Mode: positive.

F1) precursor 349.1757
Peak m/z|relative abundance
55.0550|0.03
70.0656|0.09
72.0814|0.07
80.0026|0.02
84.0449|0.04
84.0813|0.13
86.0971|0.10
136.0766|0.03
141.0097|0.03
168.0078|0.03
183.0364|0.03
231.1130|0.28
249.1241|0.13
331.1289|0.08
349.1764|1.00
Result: Ion formula C18H25N2O5+; adduct and structure open. Confidence 0.93. Observed at 126 s.
Annotated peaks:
- 55.0550 = C4H7+
- 70.0656 = C4H8N+
- 72.0814 = C4H10N+
- 84.0449 = C4H6NO+
- 84.0813 = C5H10N+
- 86.0971 = C5H12N+
- 136.0766 = C8H10NO+
- 231.1130 = C13H15N2O2+
- 249.1241 = C13H17N2O3+
- 349.1764 = C18H25N2O5+ precursor

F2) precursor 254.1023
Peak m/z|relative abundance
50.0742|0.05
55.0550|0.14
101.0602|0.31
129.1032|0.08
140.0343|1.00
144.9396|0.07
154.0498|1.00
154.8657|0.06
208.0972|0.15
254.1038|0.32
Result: Ion formula C12H16NO5+; adduct and structure open. Class: Pyridines and derivatives. Confidence 0.99. Observed at 54 s.
Annotated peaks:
- 55.0550 = C4H7+
- 101.0602 = C5H9O2+
- 140.0343 = C6H6NO3+
- 154.0498 = C7H8NO3+
- 208.0972 = C11H14NO3+ (CH2O2 lost)
- 254.1038 = C12H16NO5+ precursor

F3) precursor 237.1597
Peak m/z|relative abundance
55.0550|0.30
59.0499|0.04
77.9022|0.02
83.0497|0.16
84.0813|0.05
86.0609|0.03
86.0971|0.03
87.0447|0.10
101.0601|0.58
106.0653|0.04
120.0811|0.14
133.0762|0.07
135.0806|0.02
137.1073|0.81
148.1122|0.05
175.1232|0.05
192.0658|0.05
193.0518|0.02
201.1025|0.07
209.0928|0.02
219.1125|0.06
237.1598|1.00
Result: Ion formula C13H21N2O2+; adduct and structure open. Confidence 0.98. Observed at 42 s.
Annotated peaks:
- 55.0550 = C4H7+
- 59.0499 = C3H7O+
- 83.0497 = C5H7O+
- 84.0813 = C5H10N+
- 87.0447 = C4H7O2+
- 101.0601 = C5H9O2+
- 106.0653 = C7H8N+
- 120.0811 = C8H10N+
- 133.0762 = C8H9N2+
- 137.1073 = C8H13N2+
- 148.1122 = C10H14N+ (C3H7NO2 lost)
- 175.1232 = C11H15N2+ (C2H6O2 lost)
- 237.1598 = C13H21N2O2+ precursor

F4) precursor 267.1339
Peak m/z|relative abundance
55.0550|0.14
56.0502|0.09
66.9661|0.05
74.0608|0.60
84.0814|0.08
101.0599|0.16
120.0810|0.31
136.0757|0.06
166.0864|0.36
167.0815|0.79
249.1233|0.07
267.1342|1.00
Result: C13H19N2O4+; most likely C13H18N2O4 as [M+H]+. No structure assigned. Class: Carboxylic acids and derivatives. Confidence 0.97. Observed at 50 s.
Annotated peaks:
- 55.0550 = C4H7+
- 56.0502 = C3H6N+
- 74.0608 = C3H8NO+
- 84.0814 = C5H10N+
- 101.0599 = C5H9O2+
- 120.0810 = C8H10N+
- 136.0757 = C8H10NO+
- 166.0864 = C9H12NO2+
- 167.0815 = C8H11N2O2+
- 249.1233 = C13H17N2O3+ (H2O lost)
- 267.1342 = C13H19N2O4+ precursor
Structure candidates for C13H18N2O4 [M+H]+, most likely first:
- H-Thr-Phe-OH, CC(O)C(N)C(=O)NC(Cc1ccccc1)C(=O)O 30%
- something else 70%

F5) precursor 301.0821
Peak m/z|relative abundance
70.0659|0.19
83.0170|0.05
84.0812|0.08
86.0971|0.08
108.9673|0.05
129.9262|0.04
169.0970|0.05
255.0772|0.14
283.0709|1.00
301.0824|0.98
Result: C15H13N2O5+; most likely C15H12N2O5 as [M+H]+. No structure assigned. Confidence 0.83. Observed at 62 s.
Annotated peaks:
- 255.0772 = C14H11N2O3+ (CH2O2 lost)
- 283.0709 = C15H11N2O4+ (H2O lost)
- 301.0824 = C15H13N2O5+ precursor
Structure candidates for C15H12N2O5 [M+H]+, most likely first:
- CN(C)c1ccc2nc3c(C(=O)O)cc(=O)c(O)c-3oc2c1 36%
- CC(=O)c1cc(N=Nc2ccc(O)c(C(=O)O)c2)ccc1O 9%
- 5-[[4-(carboxymethyl)phenyl]diazenyl]-2-hydroxybenzoic acid, O=C(O)Cc1ccc(N=Nc2ccc(O)c(C(=O)O)c2)cc1 7%
- something else 48%

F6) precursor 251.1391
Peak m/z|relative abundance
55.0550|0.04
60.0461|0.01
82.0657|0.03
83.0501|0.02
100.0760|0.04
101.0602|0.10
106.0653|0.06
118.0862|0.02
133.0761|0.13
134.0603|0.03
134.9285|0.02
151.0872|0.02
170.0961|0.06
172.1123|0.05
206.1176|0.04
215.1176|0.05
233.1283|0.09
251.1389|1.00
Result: C13H19N2O3+; most likely C13H18N2O3 as [M+H]+. No structure assigned. Confidence 0.74. Observed at 63 s.
Annotated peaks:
- 55.0550 = C4H7+
- 82.0657 = C5H8N+
- 83.0501 = C5H7O+
- 100.0760 = C5H10NO+
- 101.0602 = C5H9O2+
- 106.0653 = C7H8N+
- 118.0862 = C5H12NO2+
- 133.0761 = C8H9N2+
- 134.0603 = C8H8NO+
- 151.0872 = C8H11N2O+
- 170.0961 = C12H12N+ (CH7NO3 lost)
- 172.1123 = C12H14N+ (CH5NO3 lost)
- 206.1176 = C12H16NO2+ (CH3NO lost)
- 215.1176 = C13H15N2O+ (2 H2O lost)
- 233.1283 = C13H17N2O2+ (H2O lost)
- 251.1389 = C13H19N2O3+ precursor

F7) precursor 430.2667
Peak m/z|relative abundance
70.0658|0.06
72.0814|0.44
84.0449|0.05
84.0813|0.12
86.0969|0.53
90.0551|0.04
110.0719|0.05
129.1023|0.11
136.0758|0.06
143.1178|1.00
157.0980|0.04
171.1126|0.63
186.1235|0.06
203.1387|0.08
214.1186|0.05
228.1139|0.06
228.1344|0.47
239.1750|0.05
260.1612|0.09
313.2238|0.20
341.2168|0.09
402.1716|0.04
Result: C19H36N5O6+; most likely C19H35N5O6 as [M+H]+. No structure assigned. Class: Polypeptides. Confidence 0.97. Observed at 127 s.
Annotated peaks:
- 70.0658 = C4H8N+
- 72.0814 = C4H10N+
- 84.0449 = C4H6NO+
- 84.0813 = C5H10N+
- 86.0969 = C5H12N+
- 110.0719 = C5H8N3+
- 129.1023 = C6H13N2O+
- 136.0758 = C8H10NO+
- 143.1178 = C7H15N2O+
- 157.0980 = C7H13N2O2+
- 171.1126 = C8H15N2O2+
- 186.1235 = C8H16N3O2+
- 203.1387 = C9H19N2O3+
- 214.1186 = C9H16N3O3+
- 228.1139 = C13H14N3O+
- 228.1344 = C10H18N3O3+
- 239.1750 = C13H23N2O2+
- 260.1612 = C11H22N3O4+
- 313.2238 = C15H29N4O3+

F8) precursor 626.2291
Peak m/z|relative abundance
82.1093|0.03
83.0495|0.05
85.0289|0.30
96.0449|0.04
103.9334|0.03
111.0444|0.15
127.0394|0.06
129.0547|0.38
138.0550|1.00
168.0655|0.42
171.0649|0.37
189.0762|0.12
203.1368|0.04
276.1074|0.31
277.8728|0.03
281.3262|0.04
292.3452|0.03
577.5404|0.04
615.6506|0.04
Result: Ion formula C25H40NO17+; adduct and structure open. Class: Organooxygen compounds. Confidence 0.96. Observed at 113 s.
Annotated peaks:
- 83.0495 = C5H7O+
- 85.0289 = C4H5O2+
- 111.0444 = C6H7O2+
- 127.0394 = C6H7O3+
- 129.0547 = C6H9O3+
- 138.0550 = C7H8NO2+
- 168.0655 = C8H10NO3+
- 171.0649 = C8H11O4+
- 189.0762 = C8H13O5+
- 276.1074 = C11H18NO7+

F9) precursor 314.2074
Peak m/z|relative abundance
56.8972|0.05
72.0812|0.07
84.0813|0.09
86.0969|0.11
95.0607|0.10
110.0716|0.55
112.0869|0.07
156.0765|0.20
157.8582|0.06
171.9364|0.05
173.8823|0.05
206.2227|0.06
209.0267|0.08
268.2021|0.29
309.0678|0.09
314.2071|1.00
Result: Ion formula C15H28N3O4+; adduct and structure open. Confidence 0.99. Observed at 55 s.
Annotated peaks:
- 72.0812 = C4H10N+
- 84.0813 = C5H10N+
- 86.0969 = C5H12N+
- 95.0607 = C5H7N2+
- 110.0716 = C5H8N3+
- 112.0869 = C5H10N3+
- 156.0765 = C6H10N3O2+
- 268.2021 = C14H26N3O2+ (CH2O2 lost)
- 314.2071 = C15H28N3O4+ precursor

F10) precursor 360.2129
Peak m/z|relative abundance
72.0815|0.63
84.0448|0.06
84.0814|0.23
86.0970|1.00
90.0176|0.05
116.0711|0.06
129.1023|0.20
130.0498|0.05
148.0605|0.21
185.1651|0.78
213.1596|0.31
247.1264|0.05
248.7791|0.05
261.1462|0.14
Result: C16H30N3O6+; most likely C16H29N3O6 as [M+H]+. No structure assigned. Class: Polypeptides. Confidence 0.96. Observed at 40 s.
Annotated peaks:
- 72.0815 = C4H10N+
- 84.0448 = C4H6NO+
- 84.0814 = C5H10N+
- 86.0970 = C5H12N+
- 116.0711 = C5H10NO2+
- 129.1023 = C6H13N2O+
- 130.0498 = C5H8NO3+
- 148.0605 = C5H10NO4+
- 185.1651 = C10H21N2O+
- 213.1596 = C11H21N2O2+
Structure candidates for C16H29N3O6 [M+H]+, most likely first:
- Ile-Val-Glu, CCC(C)C(N)C(=O)NC(C(=O)NC(CCC(=O)O)C(=O)O)C(C)C 48%
- Leu-Val-Glu, CC(C)CC(N)C(=O)NC(C(=O)NC(CCC(=O)O)C(=O)O)C(C)C 6%
- Val-Ile-Glu, CCC(C)C(NC(=O)C(N)C(C)C)C(=O)NC(CCC(=O)O)C(=O)O 4%
- something else 42%

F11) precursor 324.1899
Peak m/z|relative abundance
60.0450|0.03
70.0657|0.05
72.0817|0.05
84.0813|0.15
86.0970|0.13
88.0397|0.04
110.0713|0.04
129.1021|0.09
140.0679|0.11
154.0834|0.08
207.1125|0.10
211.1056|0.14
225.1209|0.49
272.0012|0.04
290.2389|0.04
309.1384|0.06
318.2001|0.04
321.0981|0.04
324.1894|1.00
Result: C14H27N3NaO4+; most likely C14H27N3O4 as [M+Na]+. No structure assigned. Confidence 0.93. Observed at 124 s.
Annotated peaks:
- 60.0450 = C2H6NO+
- 70.0657 = C4H8N+
- 72.0817 = C4H10N+
- 84.0813 = C5H10N+
- 86.0970 = C5H12N+
- 88.0397 = C3H6NO2+
- 110.0713 = C5H8N3+
- 129.1021 = C6H13N2O+
- 140.0679 = C5H11NNaO2+
- 207.1125 = C11H15N2O2+
- 211.1056 = C8H16N2NaO3+
- 225.1209 = C9H18N2NaO3+ (C5H9NO lost)
- 324.1894 = C14H27N3NaO4+ precursor
Structure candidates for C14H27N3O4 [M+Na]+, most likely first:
- Leu-Ala-Val, CC(C)CC(N)C(=O)NC(C)C(=O)NC(C(=O)O)C(C)C 8%
- Ile-Ala-Val, CCC(C)C(N)C(=O)NC(C)C(=O)NC(C(=O)O)C(C)C 7%
- Ala-Leu-Val, CC(C)CC(NC(=O)C(C)N)C(=O)NC(C(=O)O)C(C)C 6%
- Ala-Ile-Val, CCC(C)C(NC(=O)C(C)N)C(=O)NC(C(=O)O)C(C)C 5%
- something else 74%

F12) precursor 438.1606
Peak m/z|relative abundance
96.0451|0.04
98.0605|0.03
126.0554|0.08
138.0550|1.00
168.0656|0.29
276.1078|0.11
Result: Ion formula C17H28NO12+; adduct and structure open. Class: Organooxygen compounds. Confidence 0.99. Observed at 112 s.
Annotated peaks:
- 126.0554 = C6H8NO2+
- 138.0550 = C7H8NO2+
- 168.0656 = C8H10NO3+
- 276.1078 = C11H18NO7+

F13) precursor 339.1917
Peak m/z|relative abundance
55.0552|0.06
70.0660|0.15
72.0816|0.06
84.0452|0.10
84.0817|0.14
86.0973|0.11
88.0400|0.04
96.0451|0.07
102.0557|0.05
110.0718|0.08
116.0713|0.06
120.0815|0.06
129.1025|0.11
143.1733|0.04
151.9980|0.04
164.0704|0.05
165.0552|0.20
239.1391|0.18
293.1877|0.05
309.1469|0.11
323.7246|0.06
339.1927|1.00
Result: Ion formula C17H27N2O5+; adduct and structure open. Confidence 0.97. Observed at 123 s.
Annotated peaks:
- 55.0552 = C4H7+
- 70.0660 = C4H8N+
- 72.0816 = C4H10N+
- 84.0452 = C4H6NO+
- 84.0817 = C5H10N+
- 86.0973 = C5H12N+
- 88.0400 = C3H6NO2+
- 96.0451 = C5H6NO+
- 102.0557 = C4H8NO2+
- 116.0713 = C5H10NO2+
- 120.0815 = C8H10N+
- 129.1025 = C6H13N2O+
- 164.0704 = C9H10NO2+
- 165.0552 = C9H9O3+
- 239.1391 = C12H19N2O3+
- 339.1927 = C17H27N2O5+ precursor

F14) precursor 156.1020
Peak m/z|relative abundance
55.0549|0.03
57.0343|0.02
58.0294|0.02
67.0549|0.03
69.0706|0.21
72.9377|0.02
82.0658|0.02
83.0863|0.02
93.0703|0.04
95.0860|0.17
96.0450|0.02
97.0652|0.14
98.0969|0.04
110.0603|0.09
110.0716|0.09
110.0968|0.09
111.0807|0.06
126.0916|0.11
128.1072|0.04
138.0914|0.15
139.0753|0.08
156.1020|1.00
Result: Ion formula C8H14NO2+; adduct and structure open. Confidence 0.99. Observed at 126 s.
Annotated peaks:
- 55.0549 = C4H7+
- 57.0343 = C3H5O+ (C5H9NO lost)
- 58.0294 = C2H4NO+ (C6H10O lost)
- 67.0549 = C5H7+ (C3H7NO2 lost)
- 69.0706 = C5H9+ (C3H5NO2 lost)
- 82.0658 = C5H8N+ (C3H6O2 lost)
- 83.0863 = C6H11+ (C2H3NO2 lost)
- 93.0703 = C7H9+ (CH5NO2 lost)
- 95.0860 = C7H11+ (CH3NO2 lost)
- 96.0450 = C5H6NO+ (C3H8O lost)
- 97.0652 = C6H9O+ (C2H5NO lost)
- 98.0969 = C6H12N+ (C2H2O2 lost)
- 110.0603 = C6H8NO+ (C2H6O lost)
- 110.0968 = C7H12N+ (CH2O2 lost)
- 111.0807 = C7H11O+ (CH3NO lost)
- 126.0916 = C7H12NO+ (CH2O lost)
- 128.1072 = C7H14NO+ (CO lost)
- 138.0914 = C8H12NO+ (H2O lost)
- 139.0753 = C8H11O2+ (NH3 lost)
- 156.1020 = C8H14NO2+ precursor

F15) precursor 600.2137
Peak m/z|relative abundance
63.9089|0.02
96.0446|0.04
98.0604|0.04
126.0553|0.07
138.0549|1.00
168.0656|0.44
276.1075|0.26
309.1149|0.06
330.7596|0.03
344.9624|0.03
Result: Ion formula C23H38NO17+; adduct and structure open. Confidence 0.96. Observed at 112 s.
Annotated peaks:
- 126.0553 = C6H8NO2+
- 138.0549 = C7H8NO2+
- 168.0656 = C8H10NO3+
- 276.1075 = C11H18NO7+

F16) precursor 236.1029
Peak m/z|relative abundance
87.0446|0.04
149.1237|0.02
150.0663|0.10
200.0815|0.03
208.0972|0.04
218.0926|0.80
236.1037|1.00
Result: C11H14N3O3+; most likely C11H13N3O3 as [M+H]+. No structure assigned. Class: Carboxylic acids and derivatives. Confidence 0.98. Observed at 48 s.
Annotated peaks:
- 87.0446 = C4H7O2+
- 150.0663 = C7H8N3O+ (C4H6O2 lost)
- 218.0926 = C11H12N3O2+ (H2O lost)
- 236.1037 = C11H14N3O3+ precursor

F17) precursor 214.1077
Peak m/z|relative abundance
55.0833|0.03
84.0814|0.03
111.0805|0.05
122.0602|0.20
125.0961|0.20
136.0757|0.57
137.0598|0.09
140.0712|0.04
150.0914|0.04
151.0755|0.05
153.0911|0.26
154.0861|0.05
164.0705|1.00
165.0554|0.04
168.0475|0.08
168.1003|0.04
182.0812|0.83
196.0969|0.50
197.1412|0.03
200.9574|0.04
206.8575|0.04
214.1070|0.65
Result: C10H16NO4+; most likely C10H15NO4 as [M+H]+. No structure assigned. Confidence 0.96. Observed at 85 s.
Annotated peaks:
- 111.0805 = C7H11O+
- 122.0602 = C7H8NO+ (C3H8O3 lost)
- 125.0961 = C8H13O+ (C2H3NO3 lost)
- 136.0757 = C8H10NO+ (C2H6O3 lost)
- 137.0598 = C8H9O2+ (C2H7NO2 lost)
- 150.0914 = C9H12NO+ (CH2O2 + H2O lost)
- 151.0755 = C9H11O2+ (CH5NO2 lost)
- 153.0911 = C9H13O2+ (CH3NO2 lost)
- 154.0861 = C8H12NO2+ (C2H4O2 lost)
- 164.0705 = C9H10NO2+ (CH6O2 lost)
- 182.0812 = C9H12NO3+ (CH4O lost)
- 196.0969 = C10H14NO3+ (H2O lost)
- 214.1070 = C10H16NO4+ precursor

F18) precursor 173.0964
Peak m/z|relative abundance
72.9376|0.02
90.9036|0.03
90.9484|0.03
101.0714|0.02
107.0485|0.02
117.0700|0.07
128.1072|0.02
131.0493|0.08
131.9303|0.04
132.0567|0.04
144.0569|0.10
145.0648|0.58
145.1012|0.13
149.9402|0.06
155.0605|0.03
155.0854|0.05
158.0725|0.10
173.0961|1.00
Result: Ion formula C12H13O+; adduct and structure open. Confidence 1.00. Observed at 108 s.
Annotated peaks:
- 117.0700 = C9H9+ (C3H4O lost)
- 131.0493 = C9H7O+ (C3H6 lost)
- 144.0569 = C10H8O+•
- 145.0648 = C10H9O+ (C2H4 lost)
- 145.1012 = C11H13+ (CO lost)
- 155.0854 = C12H11+ (H2O lost)
- 158.0725 = C11H10O+•
- 173.0961 = C12H13O+ precursor

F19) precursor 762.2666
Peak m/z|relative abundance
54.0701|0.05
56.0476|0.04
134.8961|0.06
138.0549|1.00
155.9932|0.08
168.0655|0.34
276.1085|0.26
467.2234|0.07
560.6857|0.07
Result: No confident match or formula. Observed at 114 s.

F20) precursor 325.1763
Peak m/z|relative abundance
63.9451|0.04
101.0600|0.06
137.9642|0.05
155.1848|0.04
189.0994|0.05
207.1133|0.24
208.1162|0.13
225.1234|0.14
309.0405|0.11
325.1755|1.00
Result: Unassigned. Observed at 96 s.

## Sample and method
Source: Homo sapiens
Instrument: Q Exactive
Method: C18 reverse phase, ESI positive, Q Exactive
Extract: methanol-water (1:1)
Clinical group: rheumatoid arthritis
Treatment: anti-inflammatory diet
Material: feces
Time: visit T1
Data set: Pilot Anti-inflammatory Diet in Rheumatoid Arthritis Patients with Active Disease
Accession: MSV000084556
